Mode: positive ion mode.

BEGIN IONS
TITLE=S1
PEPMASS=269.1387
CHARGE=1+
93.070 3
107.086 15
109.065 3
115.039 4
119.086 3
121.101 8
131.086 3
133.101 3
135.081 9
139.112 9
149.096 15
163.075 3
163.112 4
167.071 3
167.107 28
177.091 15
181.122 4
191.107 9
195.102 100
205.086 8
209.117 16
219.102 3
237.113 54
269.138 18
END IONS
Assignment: Ion formula C14H21O5+; adduct and structure open. (p = 1.00). RT = 430 s.
Annotated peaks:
107.086 C8H11+
121.101 C9H13+
135.081 C9H11O+
139.112 C9H15O+
149.096 C10H13O+
167.107 C10H15O2+
177.091 C11H13O2+
181.122 C11H17O2+
191.107 C12H15O2+
195.102 C11H15O3+
205.086 C12H13O3+
209.117 C12H17O3+
237.113 C13H17O4+
269.138 C14H21O5+ (precursor)

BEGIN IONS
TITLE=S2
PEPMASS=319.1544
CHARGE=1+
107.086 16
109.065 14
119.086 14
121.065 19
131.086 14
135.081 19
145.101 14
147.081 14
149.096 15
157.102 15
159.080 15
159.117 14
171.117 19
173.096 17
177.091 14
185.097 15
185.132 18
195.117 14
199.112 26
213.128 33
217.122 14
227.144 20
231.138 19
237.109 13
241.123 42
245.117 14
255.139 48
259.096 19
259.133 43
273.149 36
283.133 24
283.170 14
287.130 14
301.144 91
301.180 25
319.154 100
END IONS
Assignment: Ion formula C18H23O5+; adduct and structure open. (p = 1.00). RT = 414 s.
Annotated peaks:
107.086 C8H11+
109.065 C7H9O+
119.086 C9H11+
121.065 C8H9O+
131.086 C10H11+
135.081 C9H11O+
145.101 C11H13+
147.081 C10H11O+
149.096 C10H13O+
157.102 C12H13+
159.080 C11H11O+
159.117 C12H15+
171.117 C13H15+
173.096 C12H13O+
177.091 C11H13O2+
185.097 C13H13O+
185.132 C14H17+
195.117 C15H15+
199.112 C14H15O+
213.128 C15H17O+
217.122 C14H17O2+
227.144 C16H19O+
231.138 C15H19O2+
241.123 C16H17O2+
245.117 C15H17O3+
255.139 C17H19O2+
259.096 C15H15O4+
259.133 C16H19O3+
273.149 C17H21O3+
283.133 C18H19O3+
301.144 C18H21O4+
319.154 C18H23O5+ (precursor)

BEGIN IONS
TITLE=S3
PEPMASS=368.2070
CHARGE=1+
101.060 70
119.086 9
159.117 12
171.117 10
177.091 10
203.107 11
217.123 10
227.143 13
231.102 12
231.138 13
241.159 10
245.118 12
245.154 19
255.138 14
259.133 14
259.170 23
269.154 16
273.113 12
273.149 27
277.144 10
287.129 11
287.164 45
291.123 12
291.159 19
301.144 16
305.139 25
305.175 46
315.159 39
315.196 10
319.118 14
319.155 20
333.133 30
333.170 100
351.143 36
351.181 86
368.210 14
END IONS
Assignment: Likely formula C19H26O6 ([M+NH4]+, ion C19H30NO6+). (p = 0.97). RT = 424 s.
Annotated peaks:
101.060 C5H9O2+
119.086 C9H11+
159.117 C12H15+
171.117 C13H15+
177.091 C11H13O2+
203.107 C13H15O2+
217.123 C14H17O2+
227.143 C16H19O+
231.138 C15H19O2+
241.159 C17H21O+
245.154 C16H21O2+
255.138 C17H19O2+
259.133 C16H19O3+
259.170 C17H23O2+
269.154 C18H21O2+
273.113 C16H17O4+
273.149 C17H21O3+
277.144 C16H21O4+
287.129 C17H19O4+
287.164 C18H23O3+
291.123 C16H19O5+
291.159 C17H23O4+
301.144 C18H21O4+
305.139 C17H21O5+
305.175 C18H25O4+
315.159 C19H23O4+
319.155 C18H23O5+
333.170 C19H25O5+
351.181 C19H27O6+
368.210 C19H30NO6+ (precursor)

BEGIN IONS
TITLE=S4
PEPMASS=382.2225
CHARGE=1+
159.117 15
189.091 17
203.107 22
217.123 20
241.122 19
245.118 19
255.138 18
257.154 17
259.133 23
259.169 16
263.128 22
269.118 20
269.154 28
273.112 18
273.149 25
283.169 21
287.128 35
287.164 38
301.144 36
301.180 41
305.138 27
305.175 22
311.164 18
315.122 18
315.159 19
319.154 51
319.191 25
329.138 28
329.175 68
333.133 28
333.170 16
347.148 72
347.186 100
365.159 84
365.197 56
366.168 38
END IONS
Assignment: Likely formula C20H28O6 ([M+NH4]+, ion C20H32NO6+). (p = 0.95). RT = 421 s.
Annotated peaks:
159.117 C12H15+
189.091 C12H13O2+
203.107 C13H15O2+
217.123 C14H17O2+
255.138 C17H19O2+
257.154 C17H21O2+
259.169 C17H23O2+
263.128 C15H19O4+
269.118 C17H17O3+
269.154 C18H21O2+
273.149 C17H21O3+
283.169 C19H23O2+
287.128 C17H19O4+
287.164 C18H23O3+
301.144 C18H21O4+
301.180 C19H25O3+
305.138 C17H21O5+
305.175 C18H25O4+
311.164 C20H23O3+
315.159 C19H23O4+
319.154 C18H23O5+
319.191 C19H27O4+
329.175 C20H25O4+
333.170 C19H25O5+
347.186 C20H27O5+
365.197 C20H29O6+

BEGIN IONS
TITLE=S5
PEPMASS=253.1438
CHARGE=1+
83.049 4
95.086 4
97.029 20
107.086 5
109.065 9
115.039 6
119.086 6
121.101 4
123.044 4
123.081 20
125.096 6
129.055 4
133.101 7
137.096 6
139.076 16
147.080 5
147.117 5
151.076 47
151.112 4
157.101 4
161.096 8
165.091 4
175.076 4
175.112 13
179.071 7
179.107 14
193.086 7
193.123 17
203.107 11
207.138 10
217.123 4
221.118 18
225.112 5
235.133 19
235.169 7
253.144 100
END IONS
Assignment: Likely formula C14H20O4 ([M+H]+, ion C14H21O4+). (p = 0.85). RT = 427 s.
Annotated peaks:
83.049 C5H7O+
95.086 C7H11+
97.029 C5H5O2+
107.086 C8H11+
109.065 C7H9O+
115.039 C5H7O3+
119.086 C9H11+
121.101 C9H13+
123.044 C7H7O2+
123.081 C8H11O+
125.096 C8H13O+
129.055 C6H9O3+
133.101 C10H13+
137.096 C9H13O+
139.076 C8H11O2+
147.080 C10H11O+
147.117 C11H15+
151.076 C9H11O2+
151.112 C10H15O+
157.101 C12H13+
161.096 C11H13O+
165.091 C10H13O2+
175.076 C11H11O2+
175.112 C12H15O+
179.071 C10H11O3+
179.107 C11H15O2+
193.086 C11H13O3+
193.123 C12H17O2+
203.107 C13H15O2+
207.138 C13H19O2+
217.123 C14H17O2+
221.118 C13H17O3+
225.112 C12H17O4+
235.133 C14H19O3+
253.144 C14H21O4+ (precursor)

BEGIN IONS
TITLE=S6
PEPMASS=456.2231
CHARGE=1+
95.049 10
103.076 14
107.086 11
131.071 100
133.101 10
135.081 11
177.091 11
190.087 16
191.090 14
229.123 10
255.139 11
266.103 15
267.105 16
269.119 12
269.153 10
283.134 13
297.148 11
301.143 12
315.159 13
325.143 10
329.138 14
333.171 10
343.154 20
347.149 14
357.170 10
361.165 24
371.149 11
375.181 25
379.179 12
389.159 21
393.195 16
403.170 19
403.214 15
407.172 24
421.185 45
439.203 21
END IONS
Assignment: Likely formula C22H30O9 ([M+NH4]+, ion C22H34NO9+). (p = 0.95). RT = 423 s.
Annotated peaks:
95.049 C6H7O+
103.076 C5H11O2+
107.086 C8H11+
131.071 C6H11O3+
133.101 C10H13+
135.081 C9H11O+
177.091 C11H13O2+
190.087 C11H12NO2+
229.123 C15H17O2+
266.103 C13H16NO5+
297.148 C19H21O3+
315.159 C19H23O4+
329.138 C19H21O5+
333.171 C19H25O5+
343.154 C20H23O5+
347.149 C19H23O6+
357.170 C21H25O5+
361.165 C20H25O6+
371.149 C21H23O6+
375.181 C21H27O6+
389.159 C21H25O7+
407.172 C21H27O8+
421.185 C22H29O8+

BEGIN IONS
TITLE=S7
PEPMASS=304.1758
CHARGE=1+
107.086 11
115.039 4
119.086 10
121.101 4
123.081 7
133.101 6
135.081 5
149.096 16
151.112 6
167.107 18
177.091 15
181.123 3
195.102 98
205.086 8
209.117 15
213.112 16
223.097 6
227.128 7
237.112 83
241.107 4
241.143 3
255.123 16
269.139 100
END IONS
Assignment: Ion formula C14H26NO6+; adduct and structure open. (p = 1.00). RT = 431 s.
Annotated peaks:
107.086 C8H11+
119.086 C9H11+
121.101 C9H13+
123.081 C8H11O+
133.101 C10H13+
135.081 C9H11O+
149.096 C10H13O+
151.112 C10H15O+
167.107 C10H15O2+
177.091 C11H13O2+
195.102 C11H15O3+
205.086 C12H13O3+
209.117 C12H17O3+
213.112 C11H17O4+
223.097 C12H15O4+
227.128 C12H19O4+
237.112 C13H17O4+
255.123 C13H19O5+
269.139 C14H21O5+

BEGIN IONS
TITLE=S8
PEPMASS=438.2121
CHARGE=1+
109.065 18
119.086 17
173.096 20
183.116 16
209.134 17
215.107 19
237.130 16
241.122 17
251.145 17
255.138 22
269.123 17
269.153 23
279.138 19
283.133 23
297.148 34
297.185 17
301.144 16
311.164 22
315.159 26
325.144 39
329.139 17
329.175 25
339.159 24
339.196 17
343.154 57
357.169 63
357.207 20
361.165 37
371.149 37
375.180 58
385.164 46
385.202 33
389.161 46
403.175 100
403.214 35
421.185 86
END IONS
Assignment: Likely formula C22H28O8 ([M+NH4]+, ion C22H32NO8+). (p = 0.93). RT = 422 s.
Annotated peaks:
109.065 C7H9O+
119.086 C9H11+
173.096 C12H13O+
209.134 C16H17+
215.107 C14H15O2+
241.122 C16H17O2+
255.138 C17H19O2+
269.123 C10H21O8+
279.138 C19H19O2+
297.148 C19H21O3+
297.185 C20H25O2+
301.144 C18H21O4+
311.164 C20H23O3+
315.159 C19H23O4+
325.144 C20H21O4+
329.139 C19H21O5+
329.175 C20H25O4+
339.159 C21H23O4+
343.154 C20H23O5+
357.169 C21H25O5+
361.165 C20H25O6+
371.149 C21H23O6+
375.180 C21H27O6+
389.161 C21H25O7+
403.175 C22H27O7+

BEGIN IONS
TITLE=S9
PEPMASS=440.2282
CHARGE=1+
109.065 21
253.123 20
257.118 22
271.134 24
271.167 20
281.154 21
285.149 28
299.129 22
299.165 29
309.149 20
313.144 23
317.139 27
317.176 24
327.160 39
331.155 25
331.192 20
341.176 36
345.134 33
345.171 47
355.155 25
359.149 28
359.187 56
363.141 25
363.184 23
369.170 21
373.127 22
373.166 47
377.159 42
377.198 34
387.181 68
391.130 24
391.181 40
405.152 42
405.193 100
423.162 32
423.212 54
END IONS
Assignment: Likely formula C22H30O8 ([M+NH4]+, ion C22H34NO8+). (p = 0.97). RT = 417 s.
Annotated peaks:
109.065 C7H9O+
281.154 C19H21O2+
299.165 C19H23O3+
309.149 C20H21O3+
313.144 C19H21O4+
317.176 C19H25O4+
327.160 C20H23O4+
331.155 C19H23O5+
331.192 C20H27O4+
341.176 C21H25O4+
345.134 C19H21O6+
345.171 C20H25O5+
355.155 C21H23O5+
359.149 C20H23O6+
359.187 C21H27O5+
369.170 C22H25O5+
373.166 C21H25O6+
377.159 C20H25O7+
387.181 C22H27O6+
405.193 C22H29O7+

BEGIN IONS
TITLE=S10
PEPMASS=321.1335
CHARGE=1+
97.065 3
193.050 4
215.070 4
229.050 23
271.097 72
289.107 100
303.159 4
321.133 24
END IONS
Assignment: Ion formula C17H21O6+; adduct and structure open. (p = 1.00). RT = 423 s.
Annotated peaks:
215.070 C13H11O3+
271.097 C16H15O4+
289.107 C16H17O5+
321.133 C17H21O6+ (precursor)

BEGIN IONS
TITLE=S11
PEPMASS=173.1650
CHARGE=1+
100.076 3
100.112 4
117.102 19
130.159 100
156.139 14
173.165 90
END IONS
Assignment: Likely formula C9H20N2O ([M+H]+, ion C9H21N2O+). Class: Organic carbonic acids and derivatives. (p = 0.99). RT = 425 s.
Structure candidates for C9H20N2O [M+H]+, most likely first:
1,1-dibutylurea, CCCCN(CCCC)C(N)=O: 0.46
other: 0.54
Annotated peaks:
100.112 C6H14N+
117.102 C5H13N2O+
130.159 C8H20N+
156.139 C9H18NO+
173.165 C9H21N2O+ (precursor)

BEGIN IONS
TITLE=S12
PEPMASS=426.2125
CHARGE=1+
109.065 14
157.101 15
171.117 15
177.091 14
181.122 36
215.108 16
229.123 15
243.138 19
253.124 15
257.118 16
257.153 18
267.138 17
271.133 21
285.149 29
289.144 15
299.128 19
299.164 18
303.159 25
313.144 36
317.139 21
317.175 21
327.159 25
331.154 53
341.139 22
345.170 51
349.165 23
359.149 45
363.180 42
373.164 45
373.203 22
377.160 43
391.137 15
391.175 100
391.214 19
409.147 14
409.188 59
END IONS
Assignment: Likely formula C21H28O8 ([M+NH4]+, ion C21H32NO8+). (p = 0.96). RT = 416 s.
Annotated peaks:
109.065 C7H9O+
157.101 C12H13+
171.117 C13H15+
177.091 C11H13O2+
181.122 C11H17O2+
215.108 C14H15O2+
229.123 C15H17O2+
243.138 C16H19O2+
257.153 C17H21O2+
267.138 C18H19O2+
285.149 C18H21O3+
289.144 C17H21O4+
299.128 C18H19O4+
299.164 C19H23O3+
303.159 C18H23O4+
313.144 C19H21O4+
317.139 C18H21O5+
317.175 C19H25O4+
327.159 C20H23O4+
331.154 C19H23O5+
341.139 C20H21O5+
345.170 C20H25O5+
349.165 C19H25O6+
359.149 C20H23O6+
363.180 C20H27O6+
373.164 C21H25O6+
377.160 C20H25O7+
391.175 C21H27O7+

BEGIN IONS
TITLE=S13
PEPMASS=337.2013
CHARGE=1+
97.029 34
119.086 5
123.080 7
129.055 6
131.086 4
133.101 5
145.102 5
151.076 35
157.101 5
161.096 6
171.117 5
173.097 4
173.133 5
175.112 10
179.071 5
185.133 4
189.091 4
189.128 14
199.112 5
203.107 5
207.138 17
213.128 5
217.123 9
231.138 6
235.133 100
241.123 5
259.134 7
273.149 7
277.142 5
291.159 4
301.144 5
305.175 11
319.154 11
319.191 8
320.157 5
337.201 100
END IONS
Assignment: Ion formula C19H29O5+; adduct and structure open. (p = 1.00). RT = 432 s.
Annotated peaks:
97.029 C5H5O2+
119.086 C9H11+
123.080 C8H11O+
129.055 C6H9O3+
131.086 C10H11+
133.101 C10H13+
145.102 C11H13+
151.076 C9H11O2+
157.101 C12H13+
161.096 C11H13O+
171.117 C13H15+
173.097 C12H13O+
173.133 C13H17+
175.112 C12H15O+
179.071 C10H11O3+
185.133 C14H17+
189.091 C12H13O2+
189.128 C13H17O+
203.107 C13H15O2+
207.138 C13H19O2+
217.123 C14H17O2+
231.138 C15H19O2+
235.133 C14H19O3+
241.123 C16H17O2+
259.134 C16H19O3+
273.149 C17H21O3+
291.159 C17H23O4+
305.175 C18H25O4+
319.191 C19H27O4+
337.201 C19H29O5+ (precursor)

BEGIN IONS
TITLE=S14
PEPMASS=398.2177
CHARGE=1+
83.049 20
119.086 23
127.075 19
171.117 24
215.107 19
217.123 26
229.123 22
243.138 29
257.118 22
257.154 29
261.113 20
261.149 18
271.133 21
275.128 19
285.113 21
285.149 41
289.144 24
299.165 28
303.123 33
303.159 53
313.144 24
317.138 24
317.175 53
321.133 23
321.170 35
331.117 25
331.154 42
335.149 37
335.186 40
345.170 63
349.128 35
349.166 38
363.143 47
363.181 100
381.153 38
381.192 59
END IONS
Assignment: Likely formula C20H28O7 ([M+NH4]+, ion C20H32NO7+). (p = 0.97). RT = 427 s.
Annotated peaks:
83.049 C5H7O+
119.086 C9H11+
127.075 C7H11O2+
171.117 C13H15+
215.107 C14H15O2+
217.123 C14H17O2+
257.154 C17H21O2+
261.149 C16H21O3+
271.133 C17H19O3+
285.113 C17H17O4+
285.149 C18H21O3+
289.144 C17H21O4+
299.165 C19H23O3+
303.123 C17H19O5+
303.159 C18H23O4+
313.144 C19H21O4+
317.138 C18H21O5+
317.175 C19H25O4+
321.133 C17H21O6+
321.170 C18H25O5+
331.154 C19H23O5+
335.149 C18H23O6+
335.186 C19H27O5+
345.170 C20H25O5+
349.166 C19H25O6+
363.181 C20H27O6+
381.192 C20H29O7+

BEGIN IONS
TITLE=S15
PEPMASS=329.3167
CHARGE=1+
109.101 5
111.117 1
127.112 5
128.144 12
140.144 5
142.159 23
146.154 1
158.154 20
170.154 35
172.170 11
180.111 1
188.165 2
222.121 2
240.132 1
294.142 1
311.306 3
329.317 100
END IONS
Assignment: Ion formula C19H41N2O2+; adduct and structure open. (p = 0.96). RT = 418 s.
Annotated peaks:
109.101 C8H13+
127.112 C8H15O+
128.144 C8H18N+
140.144 C9H18N+
142.159 C9H20N+
146.154 C8H20NO+
158.154 C9H20NO+
170.154 C10H20NO+
172.170 C10H22NO+
188.165 C10H22NO2+
311.306 C19H39N2O+
329.317 C19H41N2O2+ (precursor)

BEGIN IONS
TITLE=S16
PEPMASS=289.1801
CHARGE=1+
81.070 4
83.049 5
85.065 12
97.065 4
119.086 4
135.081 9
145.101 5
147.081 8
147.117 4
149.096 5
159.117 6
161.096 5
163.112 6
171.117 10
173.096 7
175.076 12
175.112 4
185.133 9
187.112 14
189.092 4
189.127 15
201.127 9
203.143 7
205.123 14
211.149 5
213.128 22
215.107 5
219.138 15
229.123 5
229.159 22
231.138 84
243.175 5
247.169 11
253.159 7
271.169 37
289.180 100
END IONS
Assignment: Ion formula C18H25O3+; adduct and structure open. (p = 1.00). RT = 427 s.
Annotated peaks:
81.070 C6H9+
83.049 C5H7O+
85.065 C5H9O+
97.065 C6H9O+
119.086 C9H11+
135.081 C9H11O+
145.101 C11H13+
147.081 C10H11O+
147.117 C11H15+
149.096 C10H13O+
159.117 C12H15+
161.096 C11H13O+
163.112 C11H15O+
171.117 C13H15+
173.096 C12H13O+
175.076 C11H11O2+
175.112 C12H15O+
185.133 C14H17+
187.112 C13H15O+
189.092 C12H13O2+
189.127 C13H17O+
201.127 C14H17O+
203.143 C14H19O+
205.123 C13H17O2+
211.149 C16H19+
213.128 C15H17O+
215.107 C14H15O2+
219.138 C14H19O2+
229.123 C15H17O2+
229.159 C16H21O+
231.138 C15H19O2+
243.175 C17H23O+
247.169 C16H23O2+
253.159 C18H21O+
271.169 C18H23O2+
289.180 C18H25O3+ (precursor)

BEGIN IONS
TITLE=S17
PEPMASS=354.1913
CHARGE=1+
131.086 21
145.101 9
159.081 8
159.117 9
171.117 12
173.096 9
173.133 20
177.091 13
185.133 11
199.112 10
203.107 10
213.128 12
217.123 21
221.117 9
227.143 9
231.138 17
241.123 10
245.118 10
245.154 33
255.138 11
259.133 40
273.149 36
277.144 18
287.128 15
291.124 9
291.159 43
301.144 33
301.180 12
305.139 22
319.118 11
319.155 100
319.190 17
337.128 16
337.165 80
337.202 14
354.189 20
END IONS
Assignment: Likely formula C18H24O6 ([M+NH4]+, ion C18H28NO6+). (p = 0.99). RT = 424 s.
Annotated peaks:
131.086 C10H11+
145.101 C11H13+
159.081 C11H11O+
159.117 C12H15+
171.117 C13H15+
173.096 C12H13O+
173.133 C13H17+
177.091 C11H13O2+
185.133 C14H17+
203.107 C13H15O2+
213.128 C15H17O+
217.123 C14H17O2+
221.117 C13H17O3+
227.143 C16H19O+
231.138 C15H19O2+
241.123 C16H17O2+
245.118 C15H17O3+
245.154 C16H21O2+
255.138 C17H19O2+
259.133 C16H19O3+
273.149 C17H21O3+
277.144 C16H21O4+
287.128 C17H19O4+
291.124 C16H19O5+
291.159 C17H23O4+
301.144 C18H21O4+
305.139 C17H21O5+
319.155 C18H23O5+
337.165 C18H25O6+
354.189 C18H28NO6+ (precursor)

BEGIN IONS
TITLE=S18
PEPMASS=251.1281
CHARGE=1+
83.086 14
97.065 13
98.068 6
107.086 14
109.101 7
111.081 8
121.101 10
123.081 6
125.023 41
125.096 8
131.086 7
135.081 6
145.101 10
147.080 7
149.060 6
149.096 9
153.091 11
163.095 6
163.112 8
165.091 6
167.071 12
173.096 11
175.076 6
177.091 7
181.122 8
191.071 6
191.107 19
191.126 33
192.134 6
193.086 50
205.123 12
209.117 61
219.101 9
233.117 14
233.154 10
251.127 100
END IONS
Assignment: Ion formula C14H19O4+; adduct and structure open. (p = 1.00). RT = 415 s.
Annotated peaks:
83.086 C6H11+
97.065 C6H9O+
107.086 C8H11+
109.101 C8H13+
111.081 C7H11O+
121.101 C9H13+
123.081 C8H11O+
125.023 C6H5O3+
125.096 C8H13O+
131.086 C10H11+
135.081 C9H11O+
145.101 C11H13+
147.080 C10H11O+
149.060 C9H9O2+
149.096 C10H13O+
153.091 C9H13O2+
163.112 C11H15O+
165.091 C10H13O2+
167.071 C9H11O3+
173.096 C12H13O+
175.076 C11H11O2+
177.091 C11H13O2+
181.122 C11H17O2+
191.071 C11H11O3+
191.107 C12H15O2+
193.086 C11H13O3+
205.123 C13H17O2+
209.117 C12H17O3+
219.101 C13H15O3+
233.117 C14H17O3+
251.127 C14H19O4+ (precursor)

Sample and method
Source given for the study: Ocean Environmental Samples
MS platform: Q Exactive
Method: Q Exactive LC-MS
Project: 220420 PlumesBlooms EnvMetabOrbi
